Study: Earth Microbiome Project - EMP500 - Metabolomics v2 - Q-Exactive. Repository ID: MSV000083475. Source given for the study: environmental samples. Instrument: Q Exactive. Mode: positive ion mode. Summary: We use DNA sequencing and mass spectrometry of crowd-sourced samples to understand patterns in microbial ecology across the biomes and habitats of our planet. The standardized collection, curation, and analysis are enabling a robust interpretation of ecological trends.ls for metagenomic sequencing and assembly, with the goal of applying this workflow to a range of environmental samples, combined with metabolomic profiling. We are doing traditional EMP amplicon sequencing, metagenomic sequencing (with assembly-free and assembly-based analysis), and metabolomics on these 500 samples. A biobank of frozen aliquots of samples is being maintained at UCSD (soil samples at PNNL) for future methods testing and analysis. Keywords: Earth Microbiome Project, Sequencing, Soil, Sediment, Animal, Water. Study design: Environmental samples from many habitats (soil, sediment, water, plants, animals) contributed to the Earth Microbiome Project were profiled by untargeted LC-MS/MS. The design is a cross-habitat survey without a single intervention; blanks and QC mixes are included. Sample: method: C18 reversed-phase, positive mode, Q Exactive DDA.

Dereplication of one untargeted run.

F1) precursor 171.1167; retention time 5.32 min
171.117 <100.0%> [C13H15+ precursor] 129.070 <30.6%> [C10H9+ (C3H6 lost)] 143.086 <21.7%> [C11H11+ (C2H4 lost)] 55.055 <6.1%> [C4H7+] 91.054 <5.6%> [C7H7+ (C6H8 lost)] 97.101 <3.7%> 156.093 <3.3%> [C12H12+•] 128.062 <3.1%> [C10H8+•] 117.070 <2.9%> [C9H9+ (C4H6 lost)] 79.054 <2.6%> [C6H7+ (C7H8 lost)] 83.086 <2.4%> [C6H11+ (C7H4 lost)] 105.070 <2.1%> [C8H9+ (C5H6 lost)] 93.070 <2.1%> [C7H9+ (C6H6 lost)] 142.078 <1.8%> 67.055 <1.7%> [C5H7+] 115.054 <1.3%> [C9H7+ (C4H8 lost)] 107.085 <1.3%> [C8H11+ (C5H4 lost)] 169.101 <1.2%>
Which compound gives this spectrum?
Composition C13H15+; not identified further. (p = 0.99)

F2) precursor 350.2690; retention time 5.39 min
62.060 <100.0%> [C2H8NO+] 165.128 <60.4%> [C11H17O+] 350.268 <38.5%> [C21H36NO3+ precursor] 289.217 <22.0%> [C19H29O2+ (C2H7NO lost)] 210.149 <12.0%> [C12H20NO2+] 95.086 <11.8%> [C7H11+] 93.070 <10.8%> [C7H9+] 81.070 <10.2%> [C6H9+] 131.086 <10.2%> 175.111 <9.3%> [C12H15O+] 109.065 <9.2%> [C7H9O+] 91.054 <9.2%> [C7H7+] 332.259 <9.0%> [C21H34NO2+ (H2O lost)] 71.086 <8.9%> [C5H11+] 173.132 <8.3%> [C13H17+] 99.081 <8.1%> [C6H11O+] 191.142 <8.0%> [C13H19O+] 69.070 <8.0%> [C5H9+]
What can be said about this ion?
Composition C21H36NO3+; not identified further. (p = 0.98)

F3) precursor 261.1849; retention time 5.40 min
261.185 <100.0%> [C17H25O2+ precursor] 133.101 <26.2%> 119.086 <24.6%> [C9H11+] 91.054 <23.4%> [C7H7+] 105.070 <20.6%> [C8H9+] 145.101 <19.6%> 95.086 <18.3%> [C7H11+] 201.164 <18.1%> [C15H21+ (C2H4O2 lost)] 159.117 <17.5%> [C12H15+] 147.117 <17.4%> [C11H15+] 243.174 <16.3%> [C17H23O+ (H2O lost)] 81.070 <15.2%> [C6H9+] 131.085 <14.8%> 93.070 <14.8%> [C7H9+] 149.096 <14.8%> [C10H13O+] 107.086 <14.4%> [C8H11+] 225.164 <13.9%> [C17H21+ (2 H2O lost)] 117.070 <11.9%> [C9H9+]
Annotation?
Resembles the [M+H-H2O]+ spectrum of FA 20:4;O (m/z 303.2319); the precursor differs by -C3H6. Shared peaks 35, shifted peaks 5. That gives C17H25O2+. The formula is firmer than the structure.

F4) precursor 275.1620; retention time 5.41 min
133.101 <100.0%> 275.162 <100.0%> [C15H24NaO3+ precursor] 147.117 <93.6%> [C11H15+] 119.086 <88.8%> [C9H11+] 105.070 <88.4%> [C8H9+] 91.054 <52.5%> [C7H7+] 81.070 <42.8%> [C6H9+] 159.117 <41.1%> [C12H15+] 145.101 <35.8%> 93.070 <30.7%> [C7H9+] 257.190 <30.6%> 95.086 <30.0%> [C7H11+] 161.132 <29.3%> [C12H17+] 107.085 <28.9%> [C8H11+] 131.086 <28.5%> 173.133 <25.6%> [C13H17+] 67.055 <25.4%> [C5H7+] 79.054 <22.2%> [C6H7+]
Annotation?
Composition C15H24NaO3+; not identified further. This ion alone may not settle the call. (p = 0.98)

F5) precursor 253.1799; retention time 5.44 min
125.060 <100.0%> [C7H9O2+] 235.169 <56.8%> [C15H23O2+ (H2O lost)] 83.049 <52.1%> [C5H7O+] 95.085 <30.0%> [C7H11+] 109.065 <22.6%> [C7H9O+] 111.080 <19.7%> [C7H11O+] 109.101 <19.0%> [C8H13+] 81.070 <17.3%> [C6H9+] 119.086 <13.8%> [C9H11+] 133.101 <13.2%> 67.055 <12.1%> [C5H7+] 207.174 <11.3%> [C14H23O+ (CH2O2 lost)] 107.086 <11.2%> [C8H11+] 93.070 <9.9%> [C7H9+] 137.096 <9.3%> [C9H13O+] 55.055 <9.1%> [C4H7+] 189.164 <8.3%> [C14H21+ (CH2O2 + H2O lost)] 91.054 <8.3%> [C7H7+]
What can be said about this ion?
Composition C15H25O3+; not identified further. (p = 1.00)

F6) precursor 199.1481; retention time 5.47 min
199.148 <100.0%> [C15H19+ precursor] 157.101 <28.8%> [C12H13+ (C3H6 lost)] 143.085 <16.9%> [C11H11+ (C4H8 lost)] 171.117 <12.1%> [C13H15+ (C2H4 lost)] 131.085 <12.0%> 129.070 <11.2%> [C10H9+ (C5H10 lost)] 145.101 <10.0%> 117.070 <5.6%> [C9H9+ (C6H10 lost)] 119.085 <5.0%> [C9H11+ (C6H8 lost)] 67.055 <4.4%> [C5H7+] 81.070 <3.3%> [C6H9+] 79.055 <3.1%> [C6H7+] 133.101 <3.0%> 105.070 <3.0%> [C8H9+ (C7H10 lost)] 91.054 <2.6%> [C7H7+] 93.070 <2.5%> [C7H9+] 155.085 <2.2%> [C12H11+ (C3H8 lost)] 69.070 <2.2%> [C5H9+]
Best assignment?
Composition C15H19+; not identified further. (p = 1.00)

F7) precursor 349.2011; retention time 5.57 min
81.070 <100.0%> [C6H9+] 349.201 <76.4%> [C20H29O5+ precursor] 67.055 <59.1%> [C5H7+] 93.070 <55.9%> [C7H9+] 71.049 <50.5%> [C4H7O+] 113.060 <47.2%> [C6H9O2+] 165.055 <47.0%> [C9H9O3+] 107.085 <43.1%> [C8H11+] 79.054 <42.7%> [C6H7+] 87.044 <41.7%> [C4H7O2+] 137.060 <40.6%> [C8H9O2+] 105.070 <39.2%> [C8H9+] 119.085 <38.7%> [C9H11+] 331.191 <38.4%> [C20H27O4+ (H2O lost)] 147.117 <36.2%> [C11H15+] 95.085 <33.2%> [C7H11+] 133.101 <30.9%> 313.182 <30.1%>
What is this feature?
Composition C20H29O5+; not identified further. (p = 1.00)

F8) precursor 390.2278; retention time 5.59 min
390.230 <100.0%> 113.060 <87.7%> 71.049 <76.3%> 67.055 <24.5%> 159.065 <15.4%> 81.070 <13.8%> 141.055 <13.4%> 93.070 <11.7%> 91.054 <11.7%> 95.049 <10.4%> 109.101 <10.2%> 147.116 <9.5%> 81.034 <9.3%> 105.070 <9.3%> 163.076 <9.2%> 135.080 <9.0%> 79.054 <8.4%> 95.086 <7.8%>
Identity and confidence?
Not annotated.
